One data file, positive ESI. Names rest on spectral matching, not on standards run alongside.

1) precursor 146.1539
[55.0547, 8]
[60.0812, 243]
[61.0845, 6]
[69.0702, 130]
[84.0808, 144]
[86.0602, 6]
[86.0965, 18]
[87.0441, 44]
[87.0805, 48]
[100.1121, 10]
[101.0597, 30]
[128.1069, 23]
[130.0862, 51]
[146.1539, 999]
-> Ion formula C8H20NO+; adduct and structure open. RT = 0.3 min.
Structure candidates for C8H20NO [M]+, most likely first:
  2-hydroxypentyl(trimethyl)azanium, CCCC(O)C[N+](C)(C)C, p=28%
  (3-hydroxy-2-methylbutyl)-trimethylazanium, CC(O)C(C)C[N+](C)(C)C, p=17%
  5-hydroxypentyl(trimethyl)azanium, C[N+](C)(C)CCCCCO, p=9%
  not listed, p=46%
Annotated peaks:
  m/z 146.1539 C8H20NO+ (precursor)
  m/z 100.1121 C6H14N+ (loss of C2H6O)
  m/z 87.0805 C5H11O+ (loss of C3H9N)
  m/z 86.0965 C5H12N+ (loss of C3H8O)
  m/z 84.0808 C5H10N+ (loss of C3H10O)
  m/z 69.0702 C5H9+ (loss of C3H11NO)
  m/z 60.0812 C3H10N+ (loss of C5H10O)

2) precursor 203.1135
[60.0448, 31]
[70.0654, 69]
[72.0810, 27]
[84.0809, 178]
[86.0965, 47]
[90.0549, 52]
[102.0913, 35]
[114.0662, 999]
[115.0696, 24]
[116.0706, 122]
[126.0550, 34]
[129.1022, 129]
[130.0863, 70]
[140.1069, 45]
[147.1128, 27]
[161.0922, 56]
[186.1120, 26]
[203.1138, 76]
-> Ion formula C7H15N4O3+; adduct and structure open. RT = 0.3 min.
Annotated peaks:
  m/z 203.1138 C7H15N4O3+ (precursor)
  m/z 161.0922 C6H13N2O3+ (loss of CH2N2)
  m/z 130.0863 C6H12NO2+ (loss of CH3N3O)
  m/z 129.1022 C6H13N2O+ (loss of CH2N2O2)
  m/z 114.0662 C4H8N3O+ (loss of C3H7NO2)
  m/z 90.0549 C3H8NO2+
  m/z 86.0965 C5H12N+
  m/z 84.0809 C5H10N+
  m/z 70.0654 C4H8N+

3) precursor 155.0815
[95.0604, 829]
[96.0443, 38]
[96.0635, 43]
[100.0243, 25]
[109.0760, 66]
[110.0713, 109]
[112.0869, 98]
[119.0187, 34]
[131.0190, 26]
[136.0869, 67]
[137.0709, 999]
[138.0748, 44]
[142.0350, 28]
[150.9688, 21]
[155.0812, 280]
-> Ion C7H11N2O2+, likely [M+H]+ of C7H10N2O2; structure open. RT = 0.3 min.
Structure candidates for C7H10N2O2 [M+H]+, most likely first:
  3-(1-methylimidazol-4-yl)propanoic acid, Cn1cnc(CCC(=O)O)c1, p=10%
  not listed, p=90%
Annotated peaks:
  m/z 155.0812 C7H11N2O2+ (precursor)
  m/z 137.0709 C7H9N2O+ (loss of H2O)
  m/z 109.0760 C6H9N2+ (loss of CH2O2)
  m/z 95.0604 C5H7N2+ (loss of C2H4O2)

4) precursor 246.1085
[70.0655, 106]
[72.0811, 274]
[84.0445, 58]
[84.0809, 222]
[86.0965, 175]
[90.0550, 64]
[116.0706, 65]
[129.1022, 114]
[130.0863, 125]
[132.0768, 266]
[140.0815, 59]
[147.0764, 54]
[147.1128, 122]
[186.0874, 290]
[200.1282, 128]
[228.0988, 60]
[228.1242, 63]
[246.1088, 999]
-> Ion formula C9H16N3O5+; adduct and structure open. RT = 0.3 min.
Annotated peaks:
  m/z 246.1088 C9H16N3O5+ (precursor)
  m/z 228.0988 C9H14N3O4+ (loss of H2O)
  m/z 186.0874 C7H12N3O3+ (loss of C2H4O2)
  m/z 147.1128 C6H15N2O2+ (loss of C3HNO3)
  m/z 147.0764 C5H11N2O3+ (loss of C4H5NO2)
  m/z 140.0815 C6H10N3O+
  m/z 132.0768 C4H10N3O2+
  m/z 130.0863 C6H12NO2+
  m/z 129.1022 C6H13N2O+
  m/z 116.0706 C5H10NO2+
  m/z 90.0550 C3H8NO2+
  m/z 86.0965 C5H12N+
  m/z 84.0809 C5H10N+
  m/z 84.0445 C4H6NO+
  m/z 72.0811 C4H10N+
  m/z 70.0655 C4H8N+

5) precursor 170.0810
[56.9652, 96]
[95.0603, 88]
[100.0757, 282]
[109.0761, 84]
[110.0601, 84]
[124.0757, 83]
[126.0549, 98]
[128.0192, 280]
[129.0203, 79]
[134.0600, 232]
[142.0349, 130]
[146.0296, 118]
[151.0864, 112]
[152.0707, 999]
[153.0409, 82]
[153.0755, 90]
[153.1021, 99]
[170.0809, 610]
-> Ion formula C8H12NO3+; adduct and structure open. RT = 0.3 min.
Structure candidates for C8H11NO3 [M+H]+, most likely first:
  pyridoxine, Cc1ncc(CO)c(CO)c1O, p=26%
  Melanoxadin, CC(O)C(O)C=Cc1cocn1, p=5%
  2,5-bis(hydroxymethyl)-4-methylpyridin-3-ol, Cc1c(CO)cnc(CO)c1O, p=3%
  not listed, p=66%
Annotated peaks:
  m/z 170.0809 C8H12NO3+ (precursor)
  m/z 152.0707 C8H10NO2+ (loss of H2O)
  m/z 134.0600 C8H8NO+ (loss of 2 H2O)
  m/z 126.0549 C6H8NO2+ (loss of C2H4O)
  m/z 124.0757 C7H10NO+ (loss of CH2O2)
  m/z 110.0601 C6H8NO+ (loss of C2H4O2)
  m/z 100.0757 C5H10NO+ (loss of C3H2O2)

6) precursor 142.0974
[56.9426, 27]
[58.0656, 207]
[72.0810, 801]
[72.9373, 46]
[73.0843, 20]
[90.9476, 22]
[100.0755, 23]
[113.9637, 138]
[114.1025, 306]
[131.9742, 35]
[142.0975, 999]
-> Ion formula C6H12N3O+; adduct and structure open. RT = 0.4 min.
Structure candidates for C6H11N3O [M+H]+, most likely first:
  2-imino-1,5,5-trimethylimidazolidin-4-one, CN1C(=N)NC(=O)C1(C)C, p=31%
  not listed, p=69%
Annotated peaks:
  m/z 142.0975 C6H12N3O+ (precursor)
  m/z 114.1025 C5H12N3+ (loss of CO)
  m/z 72.0810 C4H10N+ (loss of C2H2N2O)
  m/z 58.0656 C3H8N+ (loss of C3H4N2O)

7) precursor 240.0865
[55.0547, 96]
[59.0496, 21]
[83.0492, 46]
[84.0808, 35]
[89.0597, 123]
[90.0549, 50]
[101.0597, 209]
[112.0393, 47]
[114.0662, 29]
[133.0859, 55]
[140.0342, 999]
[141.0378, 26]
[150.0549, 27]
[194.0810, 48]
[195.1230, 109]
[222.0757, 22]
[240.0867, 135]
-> Ion C11H14NO5+, likely [M+H]+ of C11H13NO5; structure open. RT = 0.4 min.
Annotated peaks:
  m/z 240.0867 C11H14NO5+ (precursor)
  m/z 194.0810 C10H12NO3+ (loss of CH2O2)
  m/z 140.0342 C6H6NO3+
  m/z 112.0393 C5H6NO2+
  m/z 101.0597 C5H9O2+
  m/z 90.0549 C3H8NO2+
  m/z 89.0597 C4H9O2+
  m/z 83.0492 C5H7O+
  m/z 55.0547 C4H7+

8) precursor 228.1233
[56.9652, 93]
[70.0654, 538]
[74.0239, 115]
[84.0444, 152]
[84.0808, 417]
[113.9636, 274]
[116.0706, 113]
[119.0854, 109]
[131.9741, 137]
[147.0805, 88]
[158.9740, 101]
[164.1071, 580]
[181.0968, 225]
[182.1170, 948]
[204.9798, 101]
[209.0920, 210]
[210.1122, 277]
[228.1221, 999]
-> Ion C11H18NO4+, likely [M+H]+ of C11H17NO4; structure open. RT = 0.5 min.
Annotated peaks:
  m/z 228.1221 C11H18NO4+ (precursor)
  m/z 210.1122 C11H16NO3+ (loss of H2O)
  m/z 182.1170 C10H16NO2+ (loss of CH2O2)
  m/z 164.1071 C10H14NO+ (loss of CH2O2 + H2O)
  m/z 147.0805 C10H11O+ (loss of CH7NO3)
  m/z 119.0854 C9H11+
  m/z 116.0706 C5H10NO2+
  m/z 84.0808 C5H10N+
  m/z 84.0444 C4H6NO+
  m/z 74.0239 C2H4NO2+
  m/z 70.0654 C4H8N+

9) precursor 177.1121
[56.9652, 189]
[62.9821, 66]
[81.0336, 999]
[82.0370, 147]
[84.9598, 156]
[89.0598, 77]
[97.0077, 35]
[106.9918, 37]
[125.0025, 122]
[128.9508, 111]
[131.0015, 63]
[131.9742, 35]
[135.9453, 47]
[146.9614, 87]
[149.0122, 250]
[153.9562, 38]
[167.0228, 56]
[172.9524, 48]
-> Ion C8H17O4+, likely [M+H]+ of C8H16O4; structure open. RT = 0.6 min.
Annotated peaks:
  m/z 89.0598 C4H9O2+ (loss of C4H8O2)
  m/z 81.0336 C5H5O+ (loss of C3H12O3)

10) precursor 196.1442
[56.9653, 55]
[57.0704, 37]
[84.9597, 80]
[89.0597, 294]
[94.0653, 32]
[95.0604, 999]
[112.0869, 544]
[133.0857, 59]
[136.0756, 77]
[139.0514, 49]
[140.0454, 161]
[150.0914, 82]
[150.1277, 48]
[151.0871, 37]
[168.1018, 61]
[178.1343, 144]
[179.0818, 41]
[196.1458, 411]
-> Ion C10H18N3O+, likely [M+H]+ of C10H17N3O; structure open. RT = 0.8 min.
Annotated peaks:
  m/z 196.1458 C10H18N3O+ (precursor)
  m/z 178.1343 C10H16N3+ (loss of H2O)
  m/z 150.0914 C9H12NO+ (loss of CH6N2)
  m/z 136.0756 C8H10NO+ (loss of C2H8N2)
  m/z 112.0869 C5H10N3+ (loss of C5H8O)
  m/z 95.0604 C5H7N2+

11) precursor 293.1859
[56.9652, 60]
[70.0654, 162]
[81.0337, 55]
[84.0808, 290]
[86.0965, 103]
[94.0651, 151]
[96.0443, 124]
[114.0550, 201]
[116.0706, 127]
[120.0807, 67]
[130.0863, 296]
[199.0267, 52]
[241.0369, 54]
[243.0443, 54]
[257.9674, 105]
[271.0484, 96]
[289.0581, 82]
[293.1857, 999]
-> Ion formula C16H25N2O3+; adduct and structure open. RT = 0.9 min.
Annotated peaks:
  m/z 293.1857 C16H25N2O3+ (precursor)
  m/z 130.0863 C6H12NO2+
  m/z 120.0807 C8H10N+
  m/z 116.0706 C5H10NO2+
  m/z 114.0550 C5H8NO2+
  m/z 96.0443 C5H6NO+
  m/z 94.0651 C6H8N+
  m/z 86.0965 C5H12N+
  m/z 84.0808 C5H10N+
  m/z 81.0337 C5H5O+
  m/z 70.0654 C4H8N+

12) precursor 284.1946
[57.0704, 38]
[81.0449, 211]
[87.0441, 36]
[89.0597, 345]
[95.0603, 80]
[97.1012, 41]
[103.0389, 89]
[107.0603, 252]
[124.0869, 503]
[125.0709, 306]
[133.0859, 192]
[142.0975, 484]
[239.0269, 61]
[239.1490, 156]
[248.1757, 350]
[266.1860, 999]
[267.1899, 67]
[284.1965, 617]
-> Ion C14H26N3O3+, likely [M+H]+ of C14H25N3O3; structure open. RT = 1.0 min.
Structure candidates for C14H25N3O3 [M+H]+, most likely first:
  CCCCCC(O)CC(=O)NC(CO)Cc1cnc[nH]1 (in silico), p=7%
  CCC(O)CCCCC(=O)NC(CO)Cc1cnc[nH]1 (in silico), p=3%
  O=C(CCCCCCCO)NC(CO)Cc1cnc[nH]1 (in silico), p=3%
  not listed, p=87%
Annotated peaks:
  m/z 284.1965 C14H26N3O3+ (precursor)
  m/z 266.1860 C14H24N3O2+ (loss of H2O)
  m/z 248.1757 C14H22N3O+ (loss of 2 H2O)
  m/z 142.0975 C6H12N3O+
  m/z 125.0709 C6H9N2O+
  m/z 124.0869 C6H10N3+
  m/z 107.0603 C6H7N2+
  m/z 103.0389 C4H7O3+
  m/z 97.1012 C7H13+
  m/z 95.0603 C5H7N2+
  m/z 81.0449 C4H5N2+

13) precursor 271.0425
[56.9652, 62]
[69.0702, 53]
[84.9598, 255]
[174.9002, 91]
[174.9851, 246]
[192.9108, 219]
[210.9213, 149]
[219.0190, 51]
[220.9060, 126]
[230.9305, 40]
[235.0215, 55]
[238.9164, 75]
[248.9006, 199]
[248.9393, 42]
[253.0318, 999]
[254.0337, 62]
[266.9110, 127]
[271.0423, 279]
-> Ion C9H12NaO8+, likely [M+Na]+ of C9H12O8; structure open. RT = 1.5 min.
Annotated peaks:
  m/z 271.0423 C9H12NaO8+ (precursor)
  m/z 253.0318 C9H10NaO7+ (loss of H2O)
  m/z 174.9851 C3H4NaO7+ (loss of C6H8O)
  m/z 69.0702 C5H9+

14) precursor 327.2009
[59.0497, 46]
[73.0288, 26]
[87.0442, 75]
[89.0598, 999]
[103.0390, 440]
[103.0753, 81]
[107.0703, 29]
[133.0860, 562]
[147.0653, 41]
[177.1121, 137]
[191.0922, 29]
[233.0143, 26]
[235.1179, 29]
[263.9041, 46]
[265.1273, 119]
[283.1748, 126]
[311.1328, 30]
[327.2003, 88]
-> Ion formula C14H31O8+; adduct and structure open. RT = 1.7 min.
Annotated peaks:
  m/z 327.2003 C14H31O8+ (precursor)
  m/z 283.1748 C12H27O7+ (loss of C2H4O)
  m/z 265.1273 C11H21O7+ (loss of C3H10O)
  m/z 177.1121 C8H17O4+
  m/z 147.0653 C6H11O4+
  m/z 103.0753 C5H11O2+
  m/z 103.0390 C4H7O3+
  m/z 89.0598 C4H9O2+
  m/z 87.0442 C4H7O2+
  m/z 59.0497 C3H7O+

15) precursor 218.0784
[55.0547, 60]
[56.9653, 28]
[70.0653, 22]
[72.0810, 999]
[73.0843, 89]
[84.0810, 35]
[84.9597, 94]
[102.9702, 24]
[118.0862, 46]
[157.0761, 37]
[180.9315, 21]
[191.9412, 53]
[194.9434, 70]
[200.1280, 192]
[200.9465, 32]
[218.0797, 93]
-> Ion formula C10H13NNaO3+; adduct and structure open. This ion alone may not settle the call. RT = 2.0 min.
Annotated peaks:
  m/z 218.0797 C10H13NNaO3+ (precursor)
  m/z 72.0810 C4H10N+
  m/z 55.0547 C4H7+

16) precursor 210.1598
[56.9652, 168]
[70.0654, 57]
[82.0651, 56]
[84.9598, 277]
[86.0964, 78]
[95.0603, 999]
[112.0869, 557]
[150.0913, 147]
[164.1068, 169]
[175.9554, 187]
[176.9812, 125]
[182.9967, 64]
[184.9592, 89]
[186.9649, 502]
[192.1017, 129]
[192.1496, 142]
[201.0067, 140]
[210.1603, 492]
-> Ion C11H20N3O+, likely [M+H]+ of C11H19N3O; structure open. RT = 2.0 min.
Structure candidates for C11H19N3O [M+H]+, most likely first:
  N-[2-(1H-imidazol-5-yl)ethyl]hexanamide, CCCCCC(=O)NCCc1cnc[nH]1, p=12%
  histamine-C6:0, CCCCCC(=O)NCCc1ncc[nH]1, p=5%
  N-[2-(1H-imidazol-5-yl)ethyl]-4-methylpentanamide, CC(C)CCC(=O)NCCc1cnc[nH]1 (in silico), p=3%
  not listed, p=80%
Annotated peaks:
  m/z 210.1603 C11H20N3O+ (precursor)
  m/z 192.1496 C11H18N3+ (loss of H2O)
  m/z 164.1068 C10H14NO+ (loss of CH6N2)
  m/z 150.0913 C9H12NO+ (loss of C2H8N2)
  m/z 112.0869 C5H10N3+ (loss of C6H10O)
  m/z 95.0603 C5H7N2+
  m/z 86.0964 C5H12N+
  m/z 82.0651 C5H8N+
  m/z 70.0654 C4H8N+

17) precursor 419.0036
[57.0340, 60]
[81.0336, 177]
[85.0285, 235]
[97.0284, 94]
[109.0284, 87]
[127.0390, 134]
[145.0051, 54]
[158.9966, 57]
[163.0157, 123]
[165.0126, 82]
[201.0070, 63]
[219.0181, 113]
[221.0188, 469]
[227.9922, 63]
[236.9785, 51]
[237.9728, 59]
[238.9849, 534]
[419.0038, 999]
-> Tentative: Sucralose (C12H19Cl3O8, [M+Na]+), OCC1OC(OC2(CCl)OC(CCl)C(O)C2O)C(O)C(O)C1Cl, or a close isomer. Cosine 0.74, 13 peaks. RT = 2.2 min.
Annotated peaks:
  m/z 419.0038 C12H19Cl3NaO8+ (precursor)
  m/z 238.9849 C6H10Cl2NaO4+
  m/z 221.0188 C6H11ClNaO5+
  m/z 127.0390 C6H7O3+
  m/z 97.0284 C5H5O2+
  m/z 85.0285 C4H5O2+
  m/z 81.0336 C5H5O+

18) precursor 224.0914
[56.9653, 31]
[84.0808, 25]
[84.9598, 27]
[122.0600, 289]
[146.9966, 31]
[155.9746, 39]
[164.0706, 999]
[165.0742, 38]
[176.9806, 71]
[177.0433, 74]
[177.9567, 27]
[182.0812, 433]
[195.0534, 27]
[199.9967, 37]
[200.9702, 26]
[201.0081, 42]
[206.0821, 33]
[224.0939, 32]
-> Ion C11H14NO4+, likely [M+H]+ of C11H13NO4; structure open. RT = 2.2 min.
Structure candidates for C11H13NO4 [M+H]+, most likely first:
  3-(3-acetamido-4-hydroxyphenyl)propanoic acid, CC(=O)Nc1cc(CCC(=O)O)ccc1O, p=26%
  not listed, p=74%
Annotated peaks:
  m/z 224.0939 C11H14NO4+ (precursor)
  m/z 182.0812 C9H12NO3+ (loss of C2H2O)
  m/z 164.0706 C9H10NO2+ (loss of C2H4O2)
  m/z 122.0600 C7H8NO+

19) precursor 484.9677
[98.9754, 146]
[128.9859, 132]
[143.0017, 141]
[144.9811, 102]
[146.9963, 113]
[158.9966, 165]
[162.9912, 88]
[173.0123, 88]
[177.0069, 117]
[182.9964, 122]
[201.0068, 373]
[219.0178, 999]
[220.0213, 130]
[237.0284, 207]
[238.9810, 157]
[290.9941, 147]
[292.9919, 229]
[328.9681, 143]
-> No annotation. RT = 2.2 min

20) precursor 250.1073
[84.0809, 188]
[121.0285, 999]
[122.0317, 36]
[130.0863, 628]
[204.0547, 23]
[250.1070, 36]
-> Ion C13H16NO4+, likely [M+H]+ of C13H15NO4; structure open. RT = 3.0 min.
Structure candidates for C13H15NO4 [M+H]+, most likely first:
  1-(4-hydroxybenzoyl)piperidine-2-carboxylic acid, O=C(O)C1CCCCN1C(=O)c1ccc(O)cc1, p=12%
  1-(4-hydroxybenzoyl)-2-methylpyrrolidine-2-carboxylic acid, CC1(C(=O)O)CCCN1C(=O)c1ccc(O)cc1, p=5%
  not listed, p=83%
Annotated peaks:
  m/z 250.1070 C13H16NO4+ (precursor)
  m/z 130.0863 C6H12NO2+
  m/z 121.0285 C7H5O2+
  m/z 84.0809 C5H10N+

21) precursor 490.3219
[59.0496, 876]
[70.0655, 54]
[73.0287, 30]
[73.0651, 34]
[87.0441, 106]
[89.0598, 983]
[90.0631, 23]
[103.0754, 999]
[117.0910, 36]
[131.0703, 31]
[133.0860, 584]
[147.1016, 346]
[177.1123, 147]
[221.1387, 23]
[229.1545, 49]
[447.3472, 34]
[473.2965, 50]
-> Ion formula C21H48NO11+; adduct and structure open. Likely class: Organooxygen compounds. RT = 3.0 min.
Annotated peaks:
  m/z 473.2965 C21H45O11+ (loss of NH3)
  m/z 177.1123 C8H17O4+
  m/z 147.1016 C7H15O3+
  m/z 103.0754 C5H11O2+
  m/z 89.0598 C4H9O2+
  m/z 87.0441 C4H7O2+
  m/z 59.0496 C3H7O+

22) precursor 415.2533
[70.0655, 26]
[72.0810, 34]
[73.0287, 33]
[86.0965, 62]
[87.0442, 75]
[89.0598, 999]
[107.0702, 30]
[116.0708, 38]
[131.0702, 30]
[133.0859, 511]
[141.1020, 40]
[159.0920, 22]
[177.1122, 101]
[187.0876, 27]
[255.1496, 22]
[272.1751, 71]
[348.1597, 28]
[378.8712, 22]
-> Ion formula C18H39O10+; adduct and structure open. May be an in-source fragment. RT = 3.1 min.
Annotated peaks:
  m/z 177.1122 C8H17O4+
  m/z 89.0598 C4H9O2+
  m/z 87.0442 C4H7O2+

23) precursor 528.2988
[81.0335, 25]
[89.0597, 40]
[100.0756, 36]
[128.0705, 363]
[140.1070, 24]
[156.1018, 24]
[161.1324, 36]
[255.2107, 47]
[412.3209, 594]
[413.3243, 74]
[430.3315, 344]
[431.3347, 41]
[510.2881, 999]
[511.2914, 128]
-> Ion C27H46NO7S+, likely [M+H]+ of C27H45NO7S; structure open. Likely class: Steroids and steroid derivatives. RT = 3.3 min.
Annotated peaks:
  m/z 510.2881 C27H44NO6S+ (loss of H2O)
  m/z 430.3315 C27H44NO3+ (loss of H2O4S)
  m/z 255.2107 C19H27+
  m/z 128.0705 C6H10NO2+

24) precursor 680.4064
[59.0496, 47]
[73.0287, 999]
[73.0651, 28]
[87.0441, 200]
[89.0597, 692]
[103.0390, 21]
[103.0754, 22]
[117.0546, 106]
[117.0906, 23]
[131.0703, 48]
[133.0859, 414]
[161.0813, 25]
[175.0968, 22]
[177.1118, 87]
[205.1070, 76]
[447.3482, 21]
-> Ion C29H62NO16+, likely [M+NH4]+ of C29H58O16; structure open. RT = 3.4 min.
Structure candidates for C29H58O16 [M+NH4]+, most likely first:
  O=COCCOCCOCCOCCOCCOCCOCCOCCOCCOCCOCCOCCOCCOCCO (in silico), p=18%
  O=C(O)CCOCCOCCOCCOCCOCCOCCOCCOCCOCCOCCOCCOCCOCCO, p=7%
  COC(=O)COCCOCCOCCOCCOCCOCCOCCOCCOCCOCCOCCOCCOCCO, p=4%
  not listed, p=71%
Annotated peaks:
  m/z 205.1070 C9H17O5+
  m/z 177.1118 C8H17O4+
  m/z 131.0703 C6H11O3+
  m/z 117.0546 C5H9O3+
  m/z 89.0597 C4H9O2+
  m/z 87.0441 C4H7O2+
  m/z 73.0287 C3H5O2+
  m/z 59.0496 C3H7O+

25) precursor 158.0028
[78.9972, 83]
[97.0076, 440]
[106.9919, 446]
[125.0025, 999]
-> Unassigned. RT = 3.4 min

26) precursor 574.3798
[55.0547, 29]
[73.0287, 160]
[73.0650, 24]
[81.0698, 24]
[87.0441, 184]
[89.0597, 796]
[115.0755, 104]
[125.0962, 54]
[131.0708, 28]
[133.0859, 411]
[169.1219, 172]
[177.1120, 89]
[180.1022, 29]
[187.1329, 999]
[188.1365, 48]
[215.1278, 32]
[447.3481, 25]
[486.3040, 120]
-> Ion C26H56NO12+, likely [M+NH4]+ of C26H52O12; structure open. RT = 3.9 min.
Structure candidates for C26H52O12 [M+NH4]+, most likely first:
  O=C(CCCCCCCO)OCCOCCOCCOCCOCCOCCOCCOCCOCCO (in silico), p=16%
  CCCCCC(O)CC(=O)OCCOCCOCCOCCOCCOCCOCCOCCOCCO (in silico), p=3%
  not listed, p=81%
Annotated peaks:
  m/z 187.1329 C10H19O3+
  m/z 177.1120 C8H17O4+
  m/z 169.1219 C10H17O2+
  m/z 125.0962 C8H13O+
  m/z 115.0755 C6H11O2+
  m/z 89.0597 C4H9O2+
  m/z 87.0441 C4H7O2+
  m/z 73.0287 C3H5O2+

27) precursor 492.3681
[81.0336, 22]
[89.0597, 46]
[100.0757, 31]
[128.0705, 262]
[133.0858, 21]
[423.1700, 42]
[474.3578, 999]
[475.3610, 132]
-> Ion C29H50NO5+, likely [M+H]+ of C29H49NO5; structure open. Likely class: Steroids and steroid derivatives. RT = 3.9 min.
Annotated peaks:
  m/z 474.3578 C29H48NO4+ (loss of H2O)
  m/z 128.0705 C6H10NO2+

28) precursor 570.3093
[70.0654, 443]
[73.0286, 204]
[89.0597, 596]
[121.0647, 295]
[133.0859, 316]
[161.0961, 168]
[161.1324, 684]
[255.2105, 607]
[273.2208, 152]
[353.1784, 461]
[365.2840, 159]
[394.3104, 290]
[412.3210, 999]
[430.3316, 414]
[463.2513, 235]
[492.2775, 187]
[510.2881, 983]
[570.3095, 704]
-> Ion C29H48NO8S+, likely [M+H]+ of C29H47NO8S; structure open. RT = 3.9 min.
Annotated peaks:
  m/z 570.3095 C29H48NO8S+ (precursor)
  m/z 510.2881 C27H44NO6S+ (loss of C2H4O2)
  m/z 492.2775 C27H42NO5S+ (loss of C2H6O3)
  m/z 463.2513 C26H39O5S+
  m/z 430.3316 C27H44NO3+
  m/z 412.3210 C27H42NO2+
  m/z 394.3104 C27H40NO+
  m/z 365.2840 C26H37O+
  m/z 353.1784 C19H29O4S+
  m/z 273.2208 C19H29O+
  m/z 255.2105 C19H27+
  m/z 161.1324 C12H17+
  m/z 161.0961 C11H13O+
  m/z 121.0647 C8H9O+
  m/z 73.0286 C3H5O2+
  m/z 70.0654 C4H8N+

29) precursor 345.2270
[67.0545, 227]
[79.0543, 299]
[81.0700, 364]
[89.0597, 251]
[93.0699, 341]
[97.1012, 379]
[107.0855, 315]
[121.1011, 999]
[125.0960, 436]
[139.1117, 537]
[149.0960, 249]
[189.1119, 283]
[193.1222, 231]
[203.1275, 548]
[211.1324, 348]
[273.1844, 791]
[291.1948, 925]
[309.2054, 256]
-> Ion C18H33O6+, likely [M+H]+ of C18H32O6; structure open. RT = 4.1 min.
Structure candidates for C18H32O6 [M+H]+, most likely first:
  delta14-9-PhytoF, CCC(O)C=CC(O)C1CC(O)C(CCCCCCCC(=O)O)O1, p=13%
  FA 18:2+4O, CCC(O)C1CC(O)C(C=CC(O)CCCCCCCC(=O)O)O1, p=8%
  delta10-13-PhytoF, CCC1OC(C(O)C=CC(O)CCCCCCCC(=O)O)CC1O, p=6%
  delta14-10-PhytoF, CCC(O)C=CC1OC(C(O)CCCCCCCC(=O)O)CC1O, p=4%
  not listed, p=69%
Annotated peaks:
  m/z 309.2054 C18H29O4+ (loss of 2 H2O)
  m/z 291.1948 C18H27O3+ (loss of 3 H2O)
  m/z 273.1844 C18H25O2+ (loss of H8O4)
  m/z 211.1324 C12H19O3+
  m/z 203.1275 C10H19O4+
  m/z 189.1119 C9H17O4+
  m/z 149.0960 C10H13O+
  m/z 139.1117 C9H15O+
  m/z 125.0960 C8H13O+
  m/z 121.1011 C9H13+
  m/z 107.0855 C8H11+
  m/z 97.1012 C7H13+
  m/z 93.0699 C7H9+
  m/z 89.0597 C4H9O2+
  m/z 81.0700 C6H9+
  m/z 79.0543 C6H7+
  m/z 67.0545 C5H7+

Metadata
Sample origin: Homo sapiens
Acquired on: Q Exactive
Study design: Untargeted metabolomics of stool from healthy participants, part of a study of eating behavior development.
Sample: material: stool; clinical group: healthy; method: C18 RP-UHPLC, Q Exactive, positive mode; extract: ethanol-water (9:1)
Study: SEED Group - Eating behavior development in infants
Keywords: Metabolomics
